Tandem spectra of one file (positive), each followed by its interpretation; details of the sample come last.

{"spectrumId": 1, "chargeState": "1+", "pepmass": 205.0972, "peak_mz": [118.0650,132.0806,144.0807,146.0599,159.0916,170.0601,188.0704,205.0970], "intensity": [6,4,12,68,7,4,100,8], "ann": ["C8H8N+ (C3H5NO2 lost)","C9H10N+ (C2H3NO2 lost)","C10H10N+ (CH3NO2 lost)","C9H8NO+ (C2H5NO lost)","C10H11N2+ (CH2O2 lost)","C11H8NO+ (H2O + NH3 lost)","C11H10NO2+ (NH3 lost)","C11H13N2O2+ precursor"]}
Level 2: Tryptophan | C11H12N2O2 | [M+H]+ | NC(Cc1c[nH]c2ccccc12)C(=O)O Ambiguous: O=C(O)CNCc1c[nH]c2ccccc12 fits too. Elutes at 2.6 min.

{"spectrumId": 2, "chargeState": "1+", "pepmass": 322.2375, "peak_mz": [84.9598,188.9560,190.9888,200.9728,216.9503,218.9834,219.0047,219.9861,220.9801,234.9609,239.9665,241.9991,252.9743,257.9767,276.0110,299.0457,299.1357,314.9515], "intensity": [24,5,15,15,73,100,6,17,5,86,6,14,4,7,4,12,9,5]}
Not annotated. Elutes at 0.6 min.

{"spectrumId": 3, "chargeState": "1+", "pepmass": 285.1446, "peak_mz": [138.0550,195.1124,197.0918,226.1311,239.1031,241.0817,245.1131,267.1341,270.1208,281.1863,285.1443], "intensity": [1,2,27,12,2,17,4,1,15,1,100], "ann": ["C7H8NO2+","C10H15N2O2+ (C3H6O3 lost)","C9H13N2O3+ (C4H8O2 lost)","C11H18N2O3+•","C11H15N2O4+ (C2H6O lost)","C10H13N2O5+ (C3H8 lost)","","C13H19N2O4+ (H2O lost)","C12H18N2O5+•","","C13H21N2O5+ precursor"]}
Palythene, C13H20N2O5, [M+H]+, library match (level 2). SMILES CC=CNC1=C(OC)C(=NCC(=O)O)CC(O)(CO)C1 Ambiguous: CCC=NC1=C(OC)C(=NCC(=O)O)CC(O)(CO)C1 fits too. Elutes at 1.3 min.

{"spectrumId": 4, "chargeState": "1+", "pepmass": 221.1286, "peak_mz": [101.0596,146.0835,161.0963,165.0544,175.1234,180.1014,189.1020,193.1331,203.0808,203.1181,204.1009,205.9574,221.1285], "intensity": [3,2,6,3,14,2,9,2,5,71,2,4,100], "ann": ["","","C11H13O+ (CH4N2O lost)","","C11H15N2+ (CH2O2 lost)","","C11H13N2O+ (CH4O lost)","","","C12H15N2O+ (H2O lost)","","","C12H17N2O2+ precursor"]}
C12H17N2O2+; most likely C12H16N2O2 as [M+H]+. No structure assigned. (p = 0.73). Elutes at 3.2 min.

{"spectrumId": 5, "chargeState": "1+", "pepmass": 503.3059, "peak_mz": [87.0440,89.0597,131.0702,133.0857,177.1120], "intensity": [10,100,3,60,14], "ann": ["C4H7O2+","C4H9O2+","C6H11O3+","C6H13O3+","C8H17O4+"]}
Neutral formula C22H46O12 ([M+H]+); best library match undecaethylene glycol, SMILES OCCOCCOCCOCCOCCOCCOCCOCCOCCOCCOCCO. A positional isomer or stereoisomer could give the same spectrum. Elutes at 4.3 min.

{"spectrumId": 6, "chargeState": "1+", "pepmass": 300.2015, "peak_mz": [87.0439,89.0597,133.0858,151.0963,177.1119,195.1225,239.1487,255.1336,282.0972], "intensity": [3,79,64,6,11,5,100,4,5], "ann": ["","C4H9O2+","C6H13O3+","C6H15O4+","","C8H19O5+","C10H23O6+ (C2H7NO lost)","",""]}
Hexaethylene glycol, OCCOCCOCCOCCOCCOCCO; C12H26O7, [M+NH4]+. No standard was run. Class: Organooxygen compounds. (p = 0.90). Elutes at 2.5 min.
Structure candidates for C12H26O7 [M+NH4]+, most likely first: Hexaethylene glycol, OCCOCCOCCOCCOCCOCCO (0.90); other (0.10)

{"spectrumId": 7, "chargeState": "1+", "pepmass": 293.1494, "peak_mz": [99.0439,124.0754,130.0863,136.0756,215.1203,216.1247,233.1302,243.1124,247.1062,247.1459,248.1287,252.1215,257.1270,261.1231,275.1031,275.1385,276.1224,293.1500], "intensity": [4,2,2,3,2,3,2,4,2,2,2,3,3,4,7,40,3,100], "ann": ["C5H7O2+","C7H10NO+","","C8H10NO+","","","","C14H15N2O2+ (CH6O2 lost)","","","C14H18NO3+ (CH3NO lost)","","","C14H17N2O3+ (CH4O lost)","","C15H19N2O3+ (H2O lost)","C15H18NO4+ (NH3 lost)","C15H21N2O4+ precursor"]}
The ion is C15H21N2O4+. (p = 1.00). Elutes at 3.4 min.

{"spectrumId": 8, "chargeState": "1+", "pepmass": 275.1388, "peak_mz": [105.0700,107.0855,109.0649,119.0857,123.0803,161.1322,193.0861,211.0961,214.1228,215.1052,216.1386,230.1174,231.1125,239.0917,257.0916,257.1279,258.1126,275.1393], "intensity": [2,4,3,2,2,11,3,2,8,3,2,3,3,3,5,11,13,100], "ann": ["C8H9+","C8H11+","C7H9O+","C9H11+","C8H11O+","C12H17+","C11H13O3+ (C4H6N2 lost)","","C14H16NO+ (CH3NO2 lost)","","C14H18NO+ (CHNO2 lost)","C14H16NO2+ (CH3NO lost)","C13H15N2O2+ (C2H4O lost)","","","C15H17N2O2+ (H2O lost)","C15H16NO3+ (NH3 lost)","C15H19N2O3+ precursor"]}
Best ion formula, uncertain: C15H19N2O3+. This ion alone may not settle the call. (p = 0.83). Elutes at 3.9 min.

{"spectrumId": 9, "chargeState": "1+", "pepmass": 241.1434, "peak_mz": [85.0284,101.0232,107.0854,109.0647,121.0647,121.1010,123.0803,123.1167,125.0959,139.1115,149.0961,165.0908,167.0701,177.0909,205.1218,223.0967,223.1327,241.1432], "intensity": [15,75,10,11,8,13,7,31,7,8,5,18,6,5,7,5,100,49], "ann": ["C4H5O2+","C4H5O3+","C8H11+","C7H9O+","C8H9O+","C9H13+","C8H11O+","C9H15+","C8H13O+","C9H15O+","C10H13O+ (C3H8O3 lost)","C10H13O2+ (C3H8O2 lost)","C9H11O3+ (C4H10O lost)","C11H13O2+ (C2H8O2 lost)","C13H17O2+ (2 H2O lost)","","C13H19O3+ (H2O lost)","C13H21O4+ precursor"]}
C13H21O4+; most likely C13H20O4 as [M+H]+. No structure assigned. (p = 0.95). Elutes at 4.4 min.

{"spectrumId": 10, "chargeState": "1+", "pepmass": 283.1752, "peak_mz": [89.0597,133.0858,177.1122,265.1184], "intensity": [100,50,11,3], "ann": ["C4H9O2+","C6H13O3+","C8H17O4+",""]}
Putatively Hexaethylene glycol (C12H26O7, [M+H]+): OCCOCCOCCOCCOCCOCCO. Elutes at 3.0 min.

{"spectrumId": 11, "chargeState": "1+", "pepmass": 279.1340, "peak_mz": [124.0756,149.0232,158.0813,159.0838,162.1278,176.0836,216.1019,217.1342,219.1132,233.1288,235.1440,243.1131,244.0968,247.1077,261.0870,261.1232,262.1073,279.1346], "intensity": [2,29,1,2,1,2,1,1,2,4,2,2,1,1,4,16,3,100], "ann": ["C7H10NO+","C8H5O3+","","","","","","C13H17N2O+ (CH2O3 lost)","C12H15N2O2+ (C2H4O2 lost)","C13H17N2O2+ (CH2O2 lost)","C13H19N2O2+ (CO2 lost)","C14H15N2O2+ (2 H2O lost)","","C13H15N2O3+ (CH4O lost)","","C14H17N2O3+ (H2O lost)","C14H16NO4+ (NH3 lost)","C14H19N2O4+ precursor"]}
The ion is C14H19N2O4+. (p = 0.98). Elutes at 2.5 min.

{"spectrumId": 12, "chargeState": "1+", "pepmass": 250.1439, "peak_mz": [85.0649,95.0491,124.0757,127.0753,148.0753,190.0849,204.1016,208.1329,209.0786,214.1221,218.1174,222.1127,232.0599,232.0963,232.1334,232.1700,233.1278,250.1432], "intensity": [2,12,3,9,1,1,2,1,2,1,2,1,1,6,3,1,1,100], "ann": ["C5H9O+","C6H7O+","C7H10NO+","C7H11O2+","C9H10NO+","","C12H14NO2+ (C2H6O lost)","C12H18NO2+ (C2H2O lost)","","C14H16NO+ (2 H2O lost)","C13H16NO2+ (CH4O lost)","C12H16NO3+ (C2H4 lost)","","","C14H18NO2+ (H2O lost)","","","C14H20NO3+ precursor"]}
The ion is C14H20NO3+. (p = 0.99). Elutes at 3.2 min.

{"spectrumId": 13, "chargeState": "1+", "pepmass": 309.1443, "peak_mz": [124.0758,147.1168,175.1116,201.0907,203.1058,217.1208,218.1175,245.1189,246.1126,263.1328,273.1139,274.1067,277.1179,291.0927,291.1316,291.1698,292.1175,309.1440], "intensity": [12,11,12,12,12,10,31,12,45,12,13,15,11,10,38,11,51,100], "ann": ["C7H10NO+","C11H15+","C12H15O+","C13H13O2+","C13H15O2+","","C13H16NO2+ (C2H5NO3 lost)","","C14H16NO3+ (CH5NO2 lost)","","","C15H16NO4+ (H2O + NH3 lost)","C14H17N2O4+ (CH4O lost)","","","","C15H18NO5+ (NH3 lost)","C15H21N2O5+ precursor"]}
The ion is C15H21N2O5+. (p = 0.99). Elutes at 3.8 min.

{"spectrumId": 14, "chargeState": "1+", "pepmass": 520.3324, "peak_mz": [87.0440,89.0596,131.0702,133.0857,177.1119,221.1381,503.3056], "intensity": [9,100,4,75,23,4,15], "ann": ["C4H7O2+","C4H9O2+","C6H11O3+","C6H13O3+","C8H17O4+","C10H21O5+","C22H47O12+ (NH3 lost)"]}
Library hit: undecaethylene glycol; C22H46O12; [M+NH4]+; OCCOCCOCCOCCOCCOCCOCCOCCOCCOCCOCCO. Elutes at 4.3 min.

{"spectrumId": 15, "chargeState": "1+", "pepmass": 300.2018, "peak_mz": [87.0442,89.0597,99.0439,117.0547,133.0859,177.1121,194.0805,195.1233,208.0962,236.0912,237.1236,239.1493,254.1031,264.0857,282.0977,282.1342,282.1695,283.1751], "intensity": [5,100,5,4,68,22,4,4,3,5,3,4,5,5,13,4,4,69], "ann": ["C4H7O2+","C4H9O2+","C5H7O2+","","C6H13O3+","","","","","","","C10H23O6+ (C2H7NO lost)","","","","","","C12H27O7+ (NH3 lost)"]}
Hexaethylene glycol, OCCOCCOCCOCCOCCOCCO; C12H26O7, [M+NH4]+. No standard was run. (p = 0.93). Elutes at 3.0 min.
Structure candidates for C12H26O7 [M+NH4]+, most likely first: Hexaethylene glycol, OCCOCCOCCOCCOCCOCCO (0.93); other (0.07)

{"spectrumId": 16, "chargeState": "1+", "pepmass": 591.3582, "peak_mz": [87.0440,89.0597,131.0702,133.0858,177.1119], "intensity": [13,100,5,62,14], "ann": ["C4H7O2+","C4H9O2+","C6H11O3+","C6H13O3+","C8H17O4+"]}
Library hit: HO-PEG13-OH; C26H54O14; [M+H]+; OCCOCCOCCOCCOCCOCCOCCOCCOCCOCCOCCOCCOCCO. Elutes at 4.6 min.

{"spectrumId": 17, "chargeState": "1+", "pepmass": 221.1284, "peak_mz": [146.0837,161.0959,164.0945,165.0546,175.1229,179.1061,193.0610,193.1336,203.0813,203.1177,221.1283], "intensity": [6,2,1,1,17,1,1,3,2,40,100], "ann": ["C9H10N2+•","C11H13O+ (CH4N2O lost)","","","C11H15N2+ (CH2O2 lost)","","","C11H17N2O+ (CO lost)","","C12H15N2O+ (H2O lost)","C12H17N2O2+ precursor"]}
C12H17N2O2+; most likely C12H16N2O2 as [M+H]+. No structure assigned. (p = 0.76). Elutes at 2.5 min.

{"spectrumId": 18, "chargeState": "1+", "pepmass": 197.1170, "peak_mz": [91.0540,93.0698,95.0490,105.0697,107.0854,109.0646,109.1010,119.0854,121.0646,133.1010,135.1166,137.0595,137.0959,151.1116,161.0959,179.1064,197.1169], "intensity": [3,9,3,7,33,3,5,5,4,33,51,4,5,6,29,100,86], "ann": ["C7H7+","C7H9+","C6H7O+","C8H9+ (C3H8O3 lost)","C8H11+ (C3H6O3 lost)","C7H9O+ (C4H8O2 lost)","C8H13+ (C3H4O3 lost)","C9H11+ (C2H6O3 lost)","C8H9O+ (C3H8O2 lost)","C10H13+ (CH2O2 + H2O lost)","C10H15+ (CH2O3 lost)","C8H9O2+ (C3H8O lost)","C9H13O+ (C2H4O2 lost)","C10H15O+ (CH2O2 lost)","C11H13O+ (2 H2O lost)","C11H15O2+ (H2O lost)","C11H17O3+ precursor"]}
[M+H]+, C11H16O3, CC1(C)CC(O)CC2(C)OC(=O)C=C12, Loliolide [level 2]. Elutes at 4.5 min.

{"spectrumId": 19, "chargeState": "1+", "pepmass": 293.1494, "peak_mz": [124.0756,152.0704,175.1113,202.1223,212.1068,220.1332,228.0890,229.0987,242.1048,248.1280,257.1285,258.1124,261.1234,264.1230,275.0996,275.1390,276.1221,293.1495], "intensity": [7,6,6,14,8,20,18,25,30,12,100,7,12,16,6,85,21,70], "ann": ["C7H10NO+","C8H10NO2+","C12H15O+","C13H16NO+ (C2H5NO3 lost)","C14H14NO+ (CH7NO3 lost)","C13H18NO2+ (C2H3NO2 lost)","C13H12N2O2+•","","C14H14N2O2+•","C14H18NO3+ (CH3NO lost)","C15H17N2O2+ (2 H2O lost)","C15H16NO3+ (H2O + NH3 lost)","C14H17N2O3+ (CH4O lost)","C14H18NO4+ (CH3N lost)","","C15H19N2O3+ (H2O lost)","C15H18NO4+ (NH3 lost)","C15H21N2O4+ precursor"]}
C15H21N2O4+; most likely C15H20N2O4 as [M+H]+. No structure assigned. (p = 0.86). Elutes at 4.2 min.

{"spectrumId": 20, "chargeState": "1+", "pepmass": 256.1754, "peak_mz": [89.0597,133.0858,151.0964,177.1121,182.1175,195.1225,238.1060,239.1488], "intensity": [100,76,7,11,7,6,3,98], "ann": ["C4H9O2+","C6H13O3+","C6H15O4+","C8H17O4+ (C2H9NO2 lost)","","C8H19O5+ (C2H7NO lost)","","C10H23O6+ (NH3 lost)"]}
pentaethylene glycol, OCCOCCOCCOCCOCCO; C10H22O6, [M+NH4]+. No standard was run. (p = 0.91). Elutes at 2.5 min.
Structure candidates for C10H22O6 [M+NH4]+, most likely first: pentaethylene glycol, OCCOCCOCCOCCOCCO (0.91); other (0.09)

{"spectrumId": 21, "chargeState": "1+", "pepmass": 415.2537, "peak_mz": [87.0441,89.0597,133.0858,177.1120,415.2556], "intensity": [6,100,61,13,3], "ann": ["C4H7O2+","C4H9O2+","C6H13O3+","C8H17O4+","C18H39O10+ precursor"]}
C18H38O10, [M+H]+: Nonaethylene glycol or an isomer (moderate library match). OCCOCCOCCOCCOCCOCCOCCOCCOCCO. Elutes at 3.9 min.

{"spectrumId": 22, "chargeState": "1+", "pepmass": 608.3847, "peak_mz": [87.0440,89.0596,131.0701,133.0857,177.1119,221.1383,591.3573], "intensity": [13,100,5,69,21,4,8], "ann": ["C4H7O2+","C4H9O2+","","C6H13O3+","C8H17O4+","C10H21O5+",""]}
C26H54O14, [M+NH4]+: HO-PEG13-OH or an isomer (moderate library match). C(COCCOCCOCCOCCOCCOCCOCCOCCOCCOCCO)OCCOCCO. Elutes at 4.6 min.

{"spectrumId": 23, "chargeState": "1+", "pepmass": 270.1909, "peak_mz": [84.0809,89.0597,103.0752,133.0858,147.1014,177.1120,209.1383,252.0856,252.1202,252.1567,253.1643], "intensity": [3,65,100,49,33,10,4,5,4,4,81], "ann": ["","C4H9O2+","C5H11O2+","C6H13O3+","C7H15O3+","C8H17O4+ (C3H11NO2 lost)","","","","","C11H25O6+ (NH3 lost)"]}
2,5,8,11,14-Pentaoxahexadecan-16-ol, COCCOCCOCCOCCOCCO; C11H24O6, [M+NH4]+. No standard was run. (p = 0.95). Elutes at 3.3 min.
Structure candidates for C11H24O6 [M+NH4]+, most likely first: 2,5,8,11,14-Pentaoxahexadecan-16-ol, COCCOCCOCCOCCOCCO (0.95); other (0.05)

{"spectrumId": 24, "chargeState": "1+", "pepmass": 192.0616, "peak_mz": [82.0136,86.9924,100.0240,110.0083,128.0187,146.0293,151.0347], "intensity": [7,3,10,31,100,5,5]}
No confident match or formula. Elutes at 0.6 min.

{"spectrumId": 25, "chargeState": "1+", "pepmass": 279.1339, "peak_mz": [124.0756,149.0232,163.0864,181.0972,216.1021,234.1122,235.1442,243.1120,247.1063,247.1437,261.1229,261.1594,279.1340], "intensity": [3,27,100,5,3,10,4,3,5,5,20,9,86], "ann": ["","C8H5O3+","C9H11N2O+","C9H13N2O2+ (C5H6O2 lost)","","C13H16NO3+ (CH3NO lost)","","","","","C14H17N2O3+ (H2O lost)","","C14H19N2O4+ precursor"]}
Best ion formula, uncertain: C14H19N2O4+. (p = 0.89). Elutes at 3.5 min.

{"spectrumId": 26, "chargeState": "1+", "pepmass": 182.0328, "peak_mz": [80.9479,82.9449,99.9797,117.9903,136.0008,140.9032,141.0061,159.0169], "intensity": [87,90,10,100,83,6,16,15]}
No annotation. Elutes at 0.6 min.

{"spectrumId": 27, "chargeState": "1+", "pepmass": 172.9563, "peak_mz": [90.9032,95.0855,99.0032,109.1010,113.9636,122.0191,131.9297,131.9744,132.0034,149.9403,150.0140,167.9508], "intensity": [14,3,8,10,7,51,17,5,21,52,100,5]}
Unassigned. Elutes at 0.5 min.

{"spectrumId": 28, "chargeState": "1+", "pepmass": 277.1796, "peak_mz": [137.0596,161.0959,165.0543,175.1116,179.1063,203.1063,221.1171,235.1691,277.1800], "intensity": [8,57,44,13,27,38,100,21,30], "ann": ["C8H9O2+","C11H13O+","C9H9O3+","C12H15O+","C11H15O2+ (C6H10O lost)","C13H15O2+ (C4H10O lost)","C13H17O3+ (C4H8 lost)","C15H23O2+ (C2H2O lost)","C17H25O3+ precursor"]}
The ion is C17H25O3+. (p = 1.00). Elutes at 0.4 min.

{"spectrumId": 29, "chargeState": "1+", "pepmass": 564.3586, "peak_mz": [87.0440,89.0596,131.0701,133.0857,177.1119,221.1381,547.3317], "intensity": [11,100,4,68,20,3,9], "ann": ["C4H7O2+","C4H9O2+","C6H11O3+","C6H13O3+","C8H17O4+","C10H21O5+","C24H51O13+ (NH3 lost)"]}
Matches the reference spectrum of dodecaethylene glycol. Formula C24H50O13, ion [M+NH4]+, structure OCCOCCOCCOCCOCCOCCOCCOCCOCCOCCOCCOCCO. Elutes at 4.4 min.

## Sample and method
Source given for the study: environmental samples
Acquired on: Q Exactive
Preparation in this study: PPL solid-phase extraction of seawater DOM acidified to different pH; non-targeted LC-MS/MS on Q Exactive.
Study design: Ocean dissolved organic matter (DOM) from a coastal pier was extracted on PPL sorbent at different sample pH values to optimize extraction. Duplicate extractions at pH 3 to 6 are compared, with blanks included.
Extract: PPL solid-phase extraction at pH 3
Material: seawater dissolved organic matter
Treatment: sample pH 3 before extraction
Setting: coastal pier, seawater
Study: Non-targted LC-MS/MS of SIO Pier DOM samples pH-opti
